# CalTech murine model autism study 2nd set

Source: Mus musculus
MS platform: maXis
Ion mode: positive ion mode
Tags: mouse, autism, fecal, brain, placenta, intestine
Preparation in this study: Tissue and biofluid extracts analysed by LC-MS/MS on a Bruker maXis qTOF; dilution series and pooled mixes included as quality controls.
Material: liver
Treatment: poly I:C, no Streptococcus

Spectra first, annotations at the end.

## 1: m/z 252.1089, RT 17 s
90.0568 <66> 97.0269 <32> 102.0555 <259>[C4H8NO2+ (C5H10O5 lost)] 123.0567 <131> 126.0552 <46>[C6H8NO2+ (C3H10O5 lost)] 170.0842 <54> 174.0767 <34> 188.0934 <211>[C8H14NO4+ (CH2O2 + H2O lost)] 216.0893 <332> 234.0976 <1000>[C9H16NO6+ (H2O lost)] 235.1009 <79> 236.1004 <55> 252.1089 <218>[precursor]
## 2: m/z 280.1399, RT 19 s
102.0553 <33> 118.0856 <80>[C5H12NO2+ (C6H10O5 lost)] 130.0874 <58>[C6H12NO2+ (C5H10O5 lost)] 150.0569 <36> 161.0707 <40> 187.0786 <47> 198.1133 <113>[C10H16NO3+ (CH6O4 lost)] 216.1221 <344>[C10H18NO4+ (CH2O2 + H2O lost)] 217.1307 <73> 234.1369 <83> 242.1018 <38> 244.1186 <236>[C11H18NO5+ (2 H2O lost)] 245.1221 <46> 260.1113 <38> 262.1294 <1000>[C11H20NO6+ (H2O lost)] 263.1313 <153> 264.1072 <46>[C10H18NO7+ (CH4 lost)] 280.1390 <259>[precursor]
## 3: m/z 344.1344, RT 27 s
123.0449 <99>[C7H7O2+] 136.0752 <140>[C8H10NO+] 144.0591 <39> 147.0622 <37> 148.0738 <113> 161.0700 <36> 162.0766 <50>[C6H12NO4+ (C9H10O4 lost)] 165.0579 <103> 166.0599 <42> 178.0875 <68>[C10H12NO2+ (C5H10O6 lost)] 182.0837 <112> 194.0813 <90>[C10H12NO3+ (C5H10O5 lost)] 262.1083 <51>[C14H16NO4+ (CH6O4 lost)] 280.1180 <250>[C14H18NO5+ (CH2O2 + H2O lost)] 298.1275 <43>[C14H20NO6+ (CH2O2 lost)] 308.1133 <227>[C15H18NO6+ (2 H2O lost)] 309.1149 <61> 326.0858 <74> 326.1251 <1000>[C15H20NO7+ (H2O lost)] 327.1259 <223> 342.1339 <94> 344.1341 <321>[precursor]
## 4: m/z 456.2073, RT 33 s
127.0380 <60> 132.1022 <68>[C6H14NO2+] 137.0456 <41>[C4H9O5+] 144.1039 <138> 210.1105 <67> 212.1275 <76>[C11H18NO3+] 230.1407 <233>[C11H20NO4+] 248.1527 <64> 258.1346 <126>[C12H20NO5+ (C6H14O7 lost)] 259.1362 <42> 276.1445 <832>[C12H22NO6+ (C6H12O6 lost)] 277.1473 <66> 392.1964 <43> 438.1974 <1000>[C18H32NO11+ (H2O lost)] 439.1997 <147> 456.2072 <307>[precursor]
## 5: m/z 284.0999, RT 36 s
135.0325 <114> 136.0587 <49> 152.0568 <1000>[C5H6N5O+ (C5H8O4 lost)] 153.0429 <341> 191.0207 <31> 234.9949 <48> 258.0030 <37> 284.0994 <123>[precursor]
## 6: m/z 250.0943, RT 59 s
119.0361 <47>[C5H3N4+ (C5H9NO3 lost)] 136.0623 <910>[C5H6N5+ (C5H6O3 lost)] 137.0634 <40> 250.0950 <1000>[precursor]
## 7: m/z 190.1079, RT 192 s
118.0847 <62> 121.9675 <85> 144.1022 <1000>[C7H14NO2+ (CH2O2 lost)] 145.1003 <56> 160.9790 <78> 164.0691 <56> 166.9891 <95> 173.0625 <62>
## 8: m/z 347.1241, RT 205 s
173.0953 <37>[C12H13O+ (C5H6N2O5 lost)] 193.0768 <45>[C13H9N2+ (C4H10O6 lost)] 195.0549 <51>[C12H7N2O+ (C5H12O5 lost)] 197.0750 <33> 206.0846 <45> 211.0909 <91> 219.0885 <49>[C9H15O6+ (C8H4N2 lost)] 222.0775 <39>[C11H12NO4+ (C6H7NO2 lost)] 235.0829 <32> 237.0622 <31> 237.1012 <66>[C15H13N2O+ (C2H6O5 lost)] 239.0840 <41>[C14H11N2O2+ (C3H8O4 lost)] 247.0865 <44>[C16H11N2O+ (CH8O5 lost)] 256.1177 <37> 283.1059 <84> 293.0957 <42> 301.1177 <108>[C16H17N2O4+ (CH2O2 lost)] 311.1021 <157>[C17H15N2O4+ (2 H2O lost)] 329.1150 <327>[C17H17N2O5+ (H2O lost)] 331.1306 <38> 345.1403 <33> 347.1250 <1000>[precursor]
## 9: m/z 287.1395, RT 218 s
114.0594 <127> 138.0210 <102> 140.0341 <87>[C6H6NO3+ (C10H13N lost)] 144.0826 <84> 149.0108 <98> 167.0009 <109> 192.0657 <109>[C10H10NO3+ (C6H9N lost)] 193.0758 <291>[C13H9N2+ (C3H10O3 lost)] 207.0941 <233> 208.1011 <135> 209.1105 <196> 210.1144 <204>[C11H16NO3+ (C5H3N lost)] 219.0909 <193>[C15H11N2+ (CH8O3 lost)] 223.1202 <95> 269.0943 <120> 269.1300 <1000>[C16H17N2O2+ (H2O lost)] 270.0932 <127> 270.1377 <327> 271.1202 <87> 285.0445 <116> 285.1169 <146> 287.1419 <436>[precursor]
## 10: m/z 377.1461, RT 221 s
172.0867 <65>[C10H10N3+] 173.0883 <10> 198.0672 <20>[C11H8N3O+ (C6H13NO5 lost)] 200.0842 <29> 216.0775 <45> 243.0568 <14> 243.0887 <314> 244.0943 <42> 316.0666 <13> 359.1386 <13>[C17H19N4O5+ (H2O lost)] 371.7835 <10> 377.1462 <1000>[precursor]
## 11: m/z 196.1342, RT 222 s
110.0613 <43>[C6H8NO+ (C5H10O lost)] 120.0778 <30> 121.0878 <70> 122.0615 <681>[C7H8NO+ (C4H10O lost)] 123.0632 <65> 133.0877 <21> 135.0688 <50> 136.0496 <31> 137.0785 <53> 150.0906 <40>[C9H12NO+ (C2H6O lost)] 156.0342 <33> 161.0369 <28> 161.1169 <34> 163.0406 <51> 166.9028 <31> 167.0915 <27> 172.9780 <44> 174.0622 <40> 178.1225 <240>[C11H16NO+ (H2O lost)] 193.0148 <33> 196.1339 <1000>[precursor]
## 12: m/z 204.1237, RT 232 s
86.0961 <393>[C5H12N+ (C4H6O4 lost)] 102.0554 <31> 132.1004 <92> 158.1183 <1000>[C8H16NO2+ (CH2O2 lost)] 159.1213 <146> 186.1116 <216>[C9H16NO3+ (H2O lost)] 204.1236 <654>[precursor]
## 13: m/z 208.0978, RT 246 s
106.0650 <199>[C7H8N+ (C4H6O3 lost)] 108.0461 <196> 115.0296 <32> 116.0615 <32> 116.9613 <31> 124.0377 <28> 134.0607 <859>[C8H8NO+ (C3H6O2 lost)] 134.1303 <32> 143.0865 <32> 146.0204 <29> 151.0754 <29> 152.0708 <201>[C8H10NO2+ (C3H4O lost)] 167.0325 <46> 175.0465 <37> 177.0611 <32> 179.0089 <29> 180.0430 <28> 180.0680 <128> 180.1027 <761>[C10H14NO2+ (CO lost)] 181.1033 <43> 190.0473 <50> 208.0975 <1000>[precursor]
## 14: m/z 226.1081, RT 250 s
112.0764 <30> 117.0545 <33> 117.9818 <30> 118.0395 <45> 120.1099 <46> 127.0387 <34> 132.0818 <30> 134.0944 <247> 136.1137 <30> 146.0929 <33> 162.0920 <401>[C10H12NO+ (CH2O2 + H2O lost)] 180.1025 <205>[C10H14NO2+ (CH2O2 lost)] 190.0827 <60> 208.0974 <1000>[C11H14NO3+ (H2O lost)] 209.0971 <93> 222.0242 <33>
## 15: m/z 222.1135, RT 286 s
82.0646 <151>[C5H8N+ (C7H8O3 lost)] 94.0664 <43>[C6H8N+ (C6H8O3 lost)] 95.0509 <33> 110.0595 <277>[C6H8NO+ (C6H8O2 lost)] 113.0600 <60>[C6H9O2+ (C6H7NO lost)] 138.0558 <442>[C7H8NO2+ (C5H8O lost)] 148.1131 <97>[C10H14N+ (C2H2O3 lost)] 164.0731 <70> 166.0472 <33> 176.1042 <32> 178.0869 <43>[C10H12NO2+ (C2H4O lost)] 194.1181 <1000>[C11H16NO2+ (CO lost)] 195.1207 <69> 222.1132 <260>[precursor]
## 16: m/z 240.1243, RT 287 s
82.0646 <102>[C5H8N+ (C7H10O4 lost)] 94.0653 <35> 95.0497 <37> 110.0602 <242>[C6H8NO+ (C6H10O3 lost)] 113.0601 <85>[C6H9O2+ (C6H9NO2 lost)] 138.0558 <368>[C7H8NO2+ (C5H10O2 lost)] 139.0573 <33> 148.1115 <146>[C10H14N+ (C2H4O4 lost)] 176.1084 <43>[C11H14NO+ (CH2O2 + H2O lost)] 178.0883 <38> 194.1178 <1000>[C11H16NO2+ (CH2O2 lost)] 195.1223 <62> 222.1121 <330>[C12H16NO3+ (H2O lost)] 223.1161 <73> 240.1253 <33>[precursor]
## 17: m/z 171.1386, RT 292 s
104.0076 <52> 109.1021 <107>[C8H13+ (C2H6O2 lost)] 111.1124 <58> 125.1318 <97>[C9H17+ (CH2O2 lost)] 128.0242 <142> 128.9881 <58> 135.1169 <71>[C10H15+ (2 H2O lost)] 146.9937 <74> 148.0246 <162> 150.0155 <275> 153.0073 <107> 153.1288 <1000>[C10H17O+ (H2O lost)] 160.0731 <178> 167.9494 <94> 171.1388 <236>[precursor]
## 18: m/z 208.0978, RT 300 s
84.9617 <40> 108.0362 <66> 118.0647 <66>[C8H8N+ (C3H6O3 lost)] 130.0667 <84>[C9H8N+ (C2H6O3 lost)] 132.0791 <111> 133.0145 <79> 134.0963 <372>[C9H12N+ (C2H2O3 lost)] 136.1105 <40> 143.0863 <53> 144.9984 <79> 146.0612 <69>[C9H8NO+ (C2H6O2 lost)] 146.1019 <82> 147.0940 <50> 150.0553 <77>[C8H8NO2+ (C3H6O lost)] 152.1063 <74>[C9H14NO+ (C2O2 lost)] 162.0080 <66> 162.0930 <1000>[C10H12NO+ (CH2O2 lost)] 165.1144 <74> 180.1038 <314>[C10H14NO2+ (CO lost)] 181.1031 <92> 190.0873 <127>[C11H12NO2+ (H2O lost)] 208.0959 <945>[precursor]
## 19: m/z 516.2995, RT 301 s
126.0222 <185>[C2H8NO3S+] 159.1172 <51> 161.1330 <49> 185.1342 <30> 199.1497 <34> 208.0661 <41> 319.2423 <46>[C24H31+ (C2H15NO7S lost)] 337.2538 <130>[C24H33O+ (C2H13NO6S lost)] 338.2579 <36> 355.2649 <58> 462.2682 <361>[C26H40NO4S+ (3 H2O lost)] 463.2714 <96> 480.2784 <1000>[C26H42NO5S+ (2 H2O lost)] 481.2819 <258> 482.2792 <61> 498.2903 <126>[C26H44NO6S+ (H2O lost)] 516.2952 <37>[precursor]
## 20: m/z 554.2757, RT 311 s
148.0058 <234>[C4H6NO3S+] 187.1129 <43>[C13H15O+] 281.2195 <44> 300.7787 <43> 335.2382 <56> 365.2545 <51> 366.3779 <42> 478.2624 <73> 480.2611 <50> 497.7383 <56> 500.2489 <243> 501.2526 <100> 502.2030 <43> 516.2058 <49> 518.2096 <61> 518.2502 <237> 519.2593 <66> 536.2087 <52> 536.2682 <353>[C26H43NNaO7S+ (H2O lost)] 537.2657 <97> 552.2354 <223> 554.2751 <1000>[precursor]

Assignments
1 (252.1089): C9H18NO7+; most likely C9H17NO7 as [M+H]+. No structure assigned. Confidence 0.96.
Structure candidates for C9H17NO7 [M+H]+, most likely first: N-(1-Deoxy-1-fructosyl)alanine, CC(NCC1(O)OC(CO)C(O)C1O)C(=O)O: 21%; N-(1-deoxy-fructopyranos-1-yl)-alanine betaine, CC(NCC1(O)OCC(O)C(O)C1O)C(=O)O: 16%; CC(NC(C=O)C(O)C(O)C(O)CO)C(=O)O: 14%; CC(NCC(=O)C(O)C(O)C(O)CO)C(=O)O: 4%; something else: 45%
2 (280.1399): C11H22NO7+; most likely C11H21NO7 as [M+H]+. No structure assigned.
Structure candidates for C11H21NO7 [M+H]+, most likely first: N-(1-Deoxy-1-fructosyl)valine, CC(C)C(NCC1(O)OC(CO)C(O)C1O)C(=O)O: 23%; CC(C)C(NCC(=O)C(O)C(O)C(O)CO)C(=O)O: 12%; N-(1-deoxy-fructopyranos-1-yl)-valine betaine, CC(C)C(NCC1(O)OCC(O)C(O)C1O)C(=O)O: 9%; CC(C)C(NC(C=O)C(O)C(O)C(O)CO)C(=O)O: 7%; something else: 49%
3 (344.1344): Composition C15H22NO8+; not identified further.
4 (456.2073): C18H34NO12+; most likely C18H33NO12 as [M+H]+. No structure assigned. Confidence 0.96.
Structure candidates for C18H33NO12 [M+H]+, most likely first: CC(C)CC(NCC1(O)OCC(O)C(OC2OC(CO)C(O)C(O)C2O)C1O)C(=O)O: 30%; CC(C)CC(NCC1(O)OC(CO)C(OC2OC(CO)C(O)C(O)C2O)C1O)C(=O)O: 20%; something else: 50%
5 (284.0999): C10H14N5O5+; most likely C10H13N5O5 as [M+H]+. No structure assigned.
Structure candidates for C10H13N5O5 [M+H]+, most likely first: Guanosine, Nc1nc2c(ncn2C2OC(CO)C(O)C2O)c(=O)[nH]1: 41%; something else: 59%
6 (250.0943): Composition C10H12N5O3+; not identified further.
Structure candidates, most likely first: Adenosine, Nc1ncnc2c1ncn2C1OC(CO)C(O)C1O as [M+H-H2O]+: 30%; Nc1ncnc2c1ncn2C1OC(CO)=CC1O as [M+H]+: 7%; 5-(6-aminopurin-9-yl)-3-hydroxyoxolane-2-carbaldehyde, Nc1ncnc2c1ncn2C1CC(O)C(C=O)O1 as [M+H]+: 5%; something else: 58%
7 (190.1079): Composition C8H16NO4+; not identified further.
8 (347.1241): C17H19N2O6+; most likely C17H18N2O6 as [M+H]+. No structure assigned.
9 (287.1395): C16H19N2O3+; most likely C16H18N2O3 as [M+H]+. No structure assigned.
Structure candidates for C16H18N2O3 [M+H]+, most likely first: Pilosine, Cn1cncc1CC1COC(=O)C1C(O)c1ccccc1: 47%; Epiisopiloturine, Cn1cnc(CC2COC(=O)C2C(O)c2ccccc2)c1: 7%; something else: 46%
10 (377.1461): C17H20N4O6, [M+H]+: Riboflavin or an isomer (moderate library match). Cc1cc2nc3c(=O)[nH]c(=O)nc-3n(CC(O)C(O)C(O)CO)c2cc1C
11 (196.1342): Composition C11H18NO2+; not identified further. Confidence 0.96.
12 (204.1237): Composition C9H18NO4+; not identified further. Class: Carboxylic acids and derivatives.
13 (208.0978): Composition C11H14NO3+; not identified further. Confidence 1.00.
14 (226.1081): C11H16NO4+; most likely C11H15NO4 as [M+H]+. No structure assigned. Confidence 0.94.
15 (222.1135): Composition C12H16NO3+; not identified further.
16 (240.1243): C12H18NO4+; most likely C12H17NO4 as [M+H]+. No structure assigned.
17 (171.1386): C10H19O2+; most likely C10H18O2 as [M+H]+. No structure assigned.
Structure candidates for C10H18O2 [M+H]+, most likely first: delta-Decalactone, CCCCCC1CCCC(=O)O1: 13%; 3-hexenyl butyrate, CCC=CCCOC(=O)CCC: 6%; something else: 81%
18 (208.0978): Composition C11H14NO3+; not identified further.
19 (516.2995): Level 2: taurohyocholic acid | C26H45NO7S | [M+H]+ | CC(CCC(=O)NCCS(=O)(=O)O)C1CCC2C3C(O)C(O)C4CC(O)CCC4(C)C3CCC12C
20 (554.2757): Composition C26H45NNaO8S+; not identified further.
